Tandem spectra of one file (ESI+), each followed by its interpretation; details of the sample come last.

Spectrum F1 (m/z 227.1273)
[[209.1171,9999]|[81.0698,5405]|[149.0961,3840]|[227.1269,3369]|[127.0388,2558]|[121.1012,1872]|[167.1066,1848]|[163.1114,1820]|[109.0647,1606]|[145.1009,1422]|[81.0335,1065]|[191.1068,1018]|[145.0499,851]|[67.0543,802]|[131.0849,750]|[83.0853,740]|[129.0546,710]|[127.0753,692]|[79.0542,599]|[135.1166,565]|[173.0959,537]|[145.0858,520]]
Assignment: Likely formula C12H18O4 ([M+H]+, ion C12H19O4+). RT 11.2 min.
Annotated peaks: 227.1269: precursor; 209.1171: C12H17O3+; 191.1068: C12H15O2+; 173.0959: C12H13O+; 167.1066: C10H15O2+; 163.1114: C11H15O+; 149.0961: C10H13O+; 145.1009: C11H13+; 145.0858: C7H13O3+; 145.0499: C6H9O4+; 135.1166: C10H15+; 131.0849: C10H11+; 129.0546: C6H9O3+; 127.0753: C7H11O2+; 127.0388: C6H7O3+; 121.1012: C9H13+; 109.0647: C7H9O+; 83.0853: C6H11+; 81.0698: C6H9+; 81.0335: C5H5O+; 79.0542: C6H7+; 67.0543: C5H7+

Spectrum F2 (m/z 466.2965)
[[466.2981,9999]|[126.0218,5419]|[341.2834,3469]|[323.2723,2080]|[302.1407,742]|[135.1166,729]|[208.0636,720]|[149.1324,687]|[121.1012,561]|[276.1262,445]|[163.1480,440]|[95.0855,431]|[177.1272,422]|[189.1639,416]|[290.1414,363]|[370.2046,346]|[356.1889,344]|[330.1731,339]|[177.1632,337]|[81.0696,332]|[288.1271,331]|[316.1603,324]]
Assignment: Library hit: Taurolithocholic acid; C26H45NO5S; [M+H-H2O]+; CC(CCC(=O)NCCS(=O)(=O)O)C1CCC2C3CCC4CC(O)CCC4(C)C3CCC12C. RT 12.0 min.
Annotated peaks: 466.2981: precursor; 370.2046: C19H32NO4S+; 341.2834: C24H37O+; 323.2723: C24H35+; 302.1407: C14H24NO4S+; 290.1414: C13H24NO4S+; 276.1262: C12H22NO4S+; 208.0636: C7H14NO4S+ from *C(C)CCC(=O)NCCS(=O)(=O)O; 189.1639: C14H21+; 177.1272: C12H17O+; 163.1480: C12H19+; 149.1324: C11H17+; 135.1166: C10H15+; 126.0218: C2H8NO3S+; 121.1012: C9H13+; 95.0855: C7H11+; 81.0696: C6H9+

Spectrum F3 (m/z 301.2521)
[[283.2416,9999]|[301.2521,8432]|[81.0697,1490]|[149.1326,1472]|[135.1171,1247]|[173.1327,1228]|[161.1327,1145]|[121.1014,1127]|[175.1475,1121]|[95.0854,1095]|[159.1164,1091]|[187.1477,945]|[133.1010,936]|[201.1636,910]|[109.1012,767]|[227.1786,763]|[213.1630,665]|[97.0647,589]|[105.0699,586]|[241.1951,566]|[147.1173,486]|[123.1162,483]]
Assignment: The ion is C21H33O+. RT 11.6 min.
Annotated peaks: 301.2521: precursor; 283.2416: C21H31+; 241.1951: C18H25+; 227.1786: C17H23+; 213.1630: C16H21+; 201.1636: C15H21+; 187.1477: C14H19+; 175.1475: C13H19+; 173.1327: C13H17+; 161.1327: C12H17+; 159.1164: C12H15+; 149.1326: C11H17+; 147.1173: C11H15+; 135.1171: C10H15+; 133.1010: C10H13+; 123.1162: C9H15+; 121.1014: C9H13+; 109.1012: C8H13+; 105.0699: C8H9+; 97.0647: C6H9O+; 95.0854: C7H11+; 81.0697: C6H9+

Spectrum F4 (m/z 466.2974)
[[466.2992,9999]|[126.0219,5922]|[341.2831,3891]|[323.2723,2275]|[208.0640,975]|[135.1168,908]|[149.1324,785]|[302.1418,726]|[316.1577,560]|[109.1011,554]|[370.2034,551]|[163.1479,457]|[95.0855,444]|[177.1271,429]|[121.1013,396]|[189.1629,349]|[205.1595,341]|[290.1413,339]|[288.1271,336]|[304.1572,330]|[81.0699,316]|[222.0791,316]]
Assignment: Neutral formula C26H45NO5S ([M+H-H2O]+); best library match Taurolithocholic acid, SMILES CC(CCC(=O)NCCS(=O)(=O)O)C1CCC2C3CCC4CC(O)CCC4(C)C3CCC12C. RT 11.6 min.
Annotated peaks: 466.2992: precursor; 370.2034: C19H32NO4S+; 341.2831: C24H37O+; 323.2723: C24H35+; 316.1577: C15H26NO4S+; 302.1418: C14H24NO4S+; 290.1413: C13H24NO4S+; 208.0640: C7H14NO4S+ from *C(C)CCC(=O)NCCS(=O)(=O)O; 189.1629: C14H21+; 177.1271: C12H17O+; 163.1479: C12H19+; 149.1324: C11H17+; 135.1168: C10H15+; 126.0219: C2H8NO3S+; 121.1013: C9H13+; 109.1011: C8H13+; 95.0855: C7H11+; 81.0699: C6H9+

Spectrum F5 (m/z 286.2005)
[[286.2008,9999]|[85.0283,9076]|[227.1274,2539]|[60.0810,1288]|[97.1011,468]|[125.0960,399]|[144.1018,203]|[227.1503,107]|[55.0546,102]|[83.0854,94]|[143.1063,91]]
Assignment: The ion is C15H28NO4+. Likely class: Fatty Acyls. RT 11.0 min.
Annotated peaks: 286.2008: precursor; 227.1274: C12H19O4+; 125.0960: C8H13O+; 97.1011: C7H13+; 85.0283: C4H5O2+; 60.0810: C3H10N+

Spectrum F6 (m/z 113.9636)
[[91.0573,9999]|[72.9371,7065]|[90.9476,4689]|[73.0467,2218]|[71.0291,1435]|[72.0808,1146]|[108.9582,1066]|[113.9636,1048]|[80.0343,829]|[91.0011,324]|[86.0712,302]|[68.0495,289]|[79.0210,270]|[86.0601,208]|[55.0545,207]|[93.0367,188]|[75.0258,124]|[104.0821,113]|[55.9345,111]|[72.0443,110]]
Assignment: No confident match or formula. RT 11.1 min.

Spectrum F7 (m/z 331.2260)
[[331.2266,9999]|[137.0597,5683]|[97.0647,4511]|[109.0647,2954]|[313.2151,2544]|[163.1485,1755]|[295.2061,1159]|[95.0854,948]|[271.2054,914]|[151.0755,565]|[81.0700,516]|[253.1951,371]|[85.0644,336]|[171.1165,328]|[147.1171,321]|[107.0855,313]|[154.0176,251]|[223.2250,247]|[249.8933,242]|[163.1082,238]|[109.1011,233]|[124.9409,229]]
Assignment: The ion is C21H31O3+. RT 11.8 min.
Annotated peaks: 331.2266: precursor; 313.2151: C21H29O2+; 295.2061: C21H27O+; 271.2054: C19H27O+; 253.1951: C19H25+; 171.1165: C13H15+; 163.1485: C12H19+; 151.0755: C9H11O2+; 147.1171: C11H15+; 137.0597: C8H9O2+; 109.1011: C8H13+; 109.0647: C7H9O+; 107.0855: C8H11+; 97.0647: C6H9O+; 95.0854: C7H11+; 85.0644: C5H9O+; 81.0700: C6H9+

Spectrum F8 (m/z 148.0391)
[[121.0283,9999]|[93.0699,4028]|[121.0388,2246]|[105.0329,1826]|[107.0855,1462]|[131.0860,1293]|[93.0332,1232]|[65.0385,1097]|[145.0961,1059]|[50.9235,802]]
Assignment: The ion is C8H6NO2+. RT 11.6 min.
Annotated peaks: 121.0283: C7H5O2+; 105.0329: C7H5O+; 93.0332: C6H5O+; 65.0385: C5H5+

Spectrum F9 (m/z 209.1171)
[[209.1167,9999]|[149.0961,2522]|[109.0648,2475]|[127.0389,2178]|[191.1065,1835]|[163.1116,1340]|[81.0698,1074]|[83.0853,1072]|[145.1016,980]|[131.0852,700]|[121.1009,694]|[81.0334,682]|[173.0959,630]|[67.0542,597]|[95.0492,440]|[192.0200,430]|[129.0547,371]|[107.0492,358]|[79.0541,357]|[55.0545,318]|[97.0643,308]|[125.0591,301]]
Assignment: The ion is C12H17O3+. RT 11.3 min.
Annotated peaks: 209.1167: precursor; 191.1065: C12H15O2+; 173.0959: C12H13O+; 163.1116: C11H15O+; 149.0961: C10H13O+; 145.1016: C11H13+; 131.0852: C10H11+; 129.0547: C6H9O3+; 127.0389: C6H7O3+; 125.0591: C7H9O2+; 121.1009: C9H13+; 109.0648: C7H9O+; 107.0492: C7H7O+; 97.0643: C6H9O+; 95.0492: C6H7O+; 83.0853: C6H11+; 81.0698: C6H9+; 81.0334: C5H5O+; 79.0541: C6H7+; 67.0542: C5H7+; 55.0545: C4H7+

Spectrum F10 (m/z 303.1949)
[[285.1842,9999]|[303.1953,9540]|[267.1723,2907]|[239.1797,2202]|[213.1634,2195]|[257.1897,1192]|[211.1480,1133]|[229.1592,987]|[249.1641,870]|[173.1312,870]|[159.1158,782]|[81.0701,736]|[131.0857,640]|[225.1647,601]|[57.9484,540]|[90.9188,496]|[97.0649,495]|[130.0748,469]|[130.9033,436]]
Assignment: The ion is C19H27O3+. RT 11.1 min.
Annotated peaks: 303.1953: precursor; 285.1842: C19H25O2+; 257.1897: C18H25O+; 249.1641: C19H21+; 239.1797: C18H23+; 229.1592: C16H21O+; 213.1634: C16H21+; 211.1480: C16H19+; 159.1158: C12H15+; 131.0857: C10H11+; 97.0649: C6H9O+; 81.0701: C6H9+

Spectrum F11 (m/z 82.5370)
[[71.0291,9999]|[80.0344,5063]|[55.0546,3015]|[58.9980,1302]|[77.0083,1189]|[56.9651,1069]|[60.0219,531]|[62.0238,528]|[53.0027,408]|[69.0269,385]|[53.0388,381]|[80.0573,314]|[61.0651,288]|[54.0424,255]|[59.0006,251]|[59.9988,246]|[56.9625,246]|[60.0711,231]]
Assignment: Not annotated. RT 11.5 min.

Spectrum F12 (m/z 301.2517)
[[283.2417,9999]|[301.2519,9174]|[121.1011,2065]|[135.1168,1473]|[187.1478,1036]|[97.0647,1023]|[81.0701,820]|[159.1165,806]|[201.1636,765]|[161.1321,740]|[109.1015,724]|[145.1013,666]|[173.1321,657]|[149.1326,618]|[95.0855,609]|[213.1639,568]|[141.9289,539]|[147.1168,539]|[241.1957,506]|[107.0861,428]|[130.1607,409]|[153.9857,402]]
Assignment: The ion is C21H33O+. RT 11.0 min.
Annotated peaks: 301.2519: precursor; 283.2417: C21H31+; 241.1957: C18H25+; 213.1639: C16H21+; 201.1636: C15H21+; 187.1478: C14H19+; 173.1321: C13H17+; 161.1321: C12H17+; 159.1165: C12H15+; 149.1326: C11H17+; 147.1168: C11H15+; 145.1013: C11H13+; 135.1168: C10H15+; 121.1011: C9H13+; 109.1015: C8H13+; 107.0861: C8H11+; 97.0647: C6H9O+; 95.0855: C7H11+; 81.0701: C6H9+

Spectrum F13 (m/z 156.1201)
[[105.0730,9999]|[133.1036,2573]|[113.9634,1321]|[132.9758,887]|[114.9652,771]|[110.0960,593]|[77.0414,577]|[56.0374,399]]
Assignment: Not annotated. RT 11.6 min.

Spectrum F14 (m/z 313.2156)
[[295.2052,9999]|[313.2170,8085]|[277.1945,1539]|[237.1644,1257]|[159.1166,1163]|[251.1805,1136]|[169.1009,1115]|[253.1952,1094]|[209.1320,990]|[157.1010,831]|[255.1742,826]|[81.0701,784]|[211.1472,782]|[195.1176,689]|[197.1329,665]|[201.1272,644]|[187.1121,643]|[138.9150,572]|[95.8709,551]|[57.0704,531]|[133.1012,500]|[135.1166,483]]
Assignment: The ion is C21H29O2+. RT 11.7 min.
Candidates for C21H28O2 [M+H]+, with the chance of each: CC(=O)C1CCC2C3=CC=C4CC(O)CCC4(C)C3=CCC12C: 20%; not listed: 80%
Annotated peaks: 313.2170: precursor; 295.2052: C21H27O+; 277.1945: C21H25+; 255.1742: C18H23O+; 253.1952: C19H25+; 237.1644: C18H21+; 211.1472: C16H19+; 209.1320: C16H17+; 201.1272: C14H17O+; 197.1329: C15H17+; 195.1176: C15H15+; 187.1121: C13H15O+; 169.1009: C13H13+; 159.1166: C12H15+; 157.1010: C12H13+; 135.1166: C10H15+; 133.1012: C10H13+; 81.0701: C6H9+; 57.0704: C4H9+

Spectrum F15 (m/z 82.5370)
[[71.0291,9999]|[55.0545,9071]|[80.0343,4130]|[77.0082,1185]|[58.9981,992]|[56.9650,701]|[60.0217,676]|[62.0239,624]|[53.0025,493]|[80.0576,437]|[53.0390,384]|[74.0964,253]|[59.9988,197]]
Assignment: Unknown. RT 11.0 min.

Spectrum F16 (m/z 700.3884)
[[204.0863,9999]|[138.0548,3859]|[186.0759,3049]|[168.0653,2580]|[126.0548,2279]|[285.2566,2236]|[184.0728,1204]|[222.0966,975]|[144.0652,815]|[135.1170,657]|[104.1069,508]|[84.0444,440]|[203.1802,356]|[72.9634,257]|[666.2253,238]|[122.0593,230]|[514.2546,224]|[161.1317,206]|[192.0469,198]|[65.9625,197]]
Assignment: The ion is C35H58NO13+. Likely class: Steroids and steroid derivatives. RT 11.8 min.
Annotated peaks: 285.2566: C21H33+; 222.0966: C8H16NO6+; 204.0863: C8H14NO5+; 186.0759: C8H12NO4+; 184.0728: C9H12O4+•; 168.0653: C8H10NO3+; 144.0652: C6H10NO3+; 138.0548: C7H8NO2+; 135.1170: C10H15+; 126.0548: C6H8NO2+; 104.1069: C5H14NO+; 84.0444: C4H6NO+

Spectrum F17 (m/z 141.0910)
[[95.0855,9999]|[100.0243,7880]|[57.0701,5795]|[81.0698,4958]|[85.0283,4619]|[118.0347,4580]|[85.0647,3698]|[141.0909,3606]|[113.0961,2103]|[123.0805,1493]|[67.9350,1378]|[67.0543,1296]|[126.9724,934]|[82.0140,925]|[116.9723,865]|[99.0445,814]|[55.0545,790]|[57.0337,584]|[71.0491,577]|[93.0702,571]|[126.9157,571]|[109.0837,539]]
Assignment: The ion is C8H13O2+. RT 11.7 min.
Candidates for C8H14O3 [M+H-H2O]+, with the chance of each: 4-keto-n-caprylic acid, CCCCC(=O)CCC(=O)O: 32%; not listed: 68%
Annotated peaks: 141.0909: precursor; 123.0805: C8H11O+; 113.0961: C7H13O+; 99.0445: C5H7O2+; 95.0855: C7H11+; 93.0702: C7H9+; 85.0647: C5H9O+; 85.0283: C4H5O2+; 81.0698: C6H9+; 71.0491: C4H7O+; 67.0543: C5H7+; 57.0701: C4H9+; 57.0337: C3H5O+; 55.0545: C4H7+

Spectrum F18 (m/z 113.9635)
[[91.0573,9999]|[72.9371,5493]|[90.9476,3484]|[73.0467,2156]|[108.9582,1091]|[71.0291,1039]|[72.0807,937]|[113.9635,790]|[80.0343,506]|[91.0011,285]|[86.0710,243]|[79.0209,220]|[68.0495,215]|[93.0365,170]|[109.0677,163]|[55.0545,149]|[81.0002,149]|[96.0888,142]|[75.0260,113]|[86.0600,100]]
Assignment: Unknown. RT 10.9 min.

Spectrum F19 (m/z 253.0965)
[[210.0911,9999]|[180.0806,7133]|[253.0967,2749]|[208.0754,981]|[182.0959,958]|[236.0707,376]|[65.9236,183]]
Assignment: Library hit: Carbamazepine-10,11-epoxide; C15H12N2O2; [M+H]+; NC(=O)N1c2ccccc2C2OC2c2ccccc21. RT 11.7 min.
Annotated peaks: 253.0967: precursor; 236.0707: C15H10NO2+; 210.0911: C14H12NO+; 208.0754: C14H10NO+; 182.0959: C13H12N+; 180.0806: C13H10N+

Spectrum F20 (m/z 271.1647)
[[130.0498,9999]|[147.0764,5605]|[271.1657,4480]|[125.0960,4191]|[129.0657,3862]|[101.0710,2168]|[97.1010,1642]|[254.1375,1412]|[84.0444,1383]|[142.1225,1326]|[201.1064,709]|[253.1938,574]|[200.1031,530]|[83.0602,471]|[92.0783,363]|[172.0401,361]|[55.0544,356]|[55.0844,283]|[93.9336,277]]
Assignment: Lipid FA 8:1 amide of glutamine (C13H22N2O4, [M+H]+), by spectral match. RT 11.0 min.
Annotated peaks: 271.1657: precursor; 147.0764: C5H11N2O3+; 142.1225: C8H16NO+; 130.0498: C5H8NO3+; 129.0657: C5H9N2O2+; 125.0960: C8H13O+; 101.0710: C4H9N2O+; 97.1010: C7H13+; 84.0444: C4H6NO+; 83.0602: C4H7N2+; 55.0544: C4H7+

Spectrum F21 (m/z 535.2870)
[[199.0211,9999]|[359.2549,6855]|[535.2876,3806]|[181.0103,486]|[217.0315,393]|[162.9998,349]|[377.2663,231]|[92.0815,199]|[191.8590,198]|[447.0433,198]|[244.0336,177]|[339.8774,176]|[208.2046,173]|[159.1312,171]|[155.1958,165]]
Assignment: Likely formula C27H44O9 ([M+Na]+, ion C27H44NaO9+). RT 11.6 min.
Candidates for C27H44O9 [M+Na]+, with the chance of each: Pregnanetriol 3a-O-b-glucuronide, CC(O)C1(O)CCC2C3CCC4CC(OC5OC(C(=O)O)C(O)C(O)C5O)CCC4(C)C3CCC21C: 12%; CC(O)C1CCC2C3CC(O)C4CC(OC5OC(C(=O)O)C(O)C(O)C5O)CCC4(C)C3CCC12C: 12%; CC(O)C1CCC2C3CC(OC4OC(C(=O)O)C(O)C(O)C4O)C4CC(O)CCC4(C)C3CCC12C: 7%; CC(OC1OC(C(=O)O)C(O)C(O)C1O)C1CCC2C3CC(O)C4CC(O)CCC4(C)C3CCC12C: 3%; not listed: 66%
Annotated peaks: 535.2876: precursor; 359.2549: C21H36NaO3+; 199.0211: C6H8NaO6+; 181.0103: C6H6NaO5+

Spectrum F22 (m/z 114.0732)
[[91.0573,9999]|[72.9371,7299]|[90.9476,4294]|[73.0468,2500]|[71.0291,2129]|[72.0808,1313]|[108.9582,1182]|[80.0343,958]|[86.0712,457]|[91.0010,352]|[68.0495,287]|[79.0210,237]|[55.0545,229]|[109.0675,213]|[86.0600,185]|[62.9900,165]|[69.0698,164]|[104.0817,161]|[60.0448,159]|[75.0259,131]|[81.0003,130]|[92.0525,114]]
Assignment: Unknown. RT 11.6 min.

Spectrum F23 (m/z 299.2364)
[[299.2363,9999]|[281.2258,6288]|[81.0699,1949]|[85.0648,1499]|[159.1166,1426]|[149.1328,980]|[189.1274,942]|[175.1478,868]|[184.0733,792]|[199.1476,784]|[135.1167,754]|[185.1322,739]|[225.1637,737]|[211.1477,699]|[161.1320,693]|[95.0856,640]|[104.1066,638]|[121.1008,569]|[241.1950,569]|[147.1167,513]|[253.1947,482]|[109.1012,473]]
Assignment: Putatively pregnenolone (C21H32O2, [M+H-H2O]+): CC(=O)C1CCC2C3CC=C4CC(O)CCC4(C)C3CCC12C. RT 11.9 min.
Annotated peaks: 299.2363: precursor; 281.2258: C21H29+; 253.1947: C19H25+; 241.1950: C18H25+; 225.1637: C17H21+; 211.1477: C16H19+; 199.1476: C15H19+; 189.1274: C13H17O+; 185.1322: C14H17+; 175.1478: C13H19+; 161.1320: C12H17+; 159.1166: C12H15+; 149.1328: C11H17+; 147.1167: C11H15+; 135.1167: C10H15+; 121.1008: C9H13+; 109.1012: C8H13+; 95.0856: C7H11+; 85.0648: C5H9O+; 81.0699: C6H9+

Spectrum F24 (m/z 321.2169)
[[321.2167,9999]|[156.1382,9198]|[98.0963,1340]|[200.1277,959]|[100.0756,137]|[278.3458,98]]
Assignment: Likely formula C18H28N2O3 ([M+H]+, ion C18H29N2O3+). RT 10.9 min.
Annotated peaks: 321.2167: precursor; 200.1277: C10H18NO3+; 156.1382: C9H18NO+; 98.0963: C6H12N+

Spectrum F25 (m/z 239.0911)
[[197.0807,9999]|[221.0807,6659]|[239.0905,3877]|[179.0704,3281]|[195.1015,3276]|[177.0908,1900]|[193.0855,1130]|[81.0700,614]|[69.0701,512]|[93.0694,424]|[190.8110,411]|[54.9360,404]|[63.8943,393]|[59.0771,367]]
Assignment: Likely formula C12H14O5 ([M+H]+, ion C12H15O5+). RT 10.7 min.
Annotated peaks: 239.0905: precursor; 221.0807: C12H13O4+; 197.0807: C10H13O4+; 195.1015: C11H15O3+; 193.0855: C11H13O3+; 179.0704: C10H11O3+; 177.0908: C11H13O2+; 93.0694: C7H9+; 81.0700: C6H9+; 69.0701: C5H9+

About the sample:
Source: Homo sapiens
Preparation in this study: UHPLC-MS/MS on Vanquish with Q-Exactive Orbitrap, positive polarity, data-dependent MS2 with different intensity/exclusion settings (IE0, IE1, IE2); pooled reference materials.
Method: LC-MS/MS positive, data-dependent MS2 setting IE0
Material: cord serum
Title: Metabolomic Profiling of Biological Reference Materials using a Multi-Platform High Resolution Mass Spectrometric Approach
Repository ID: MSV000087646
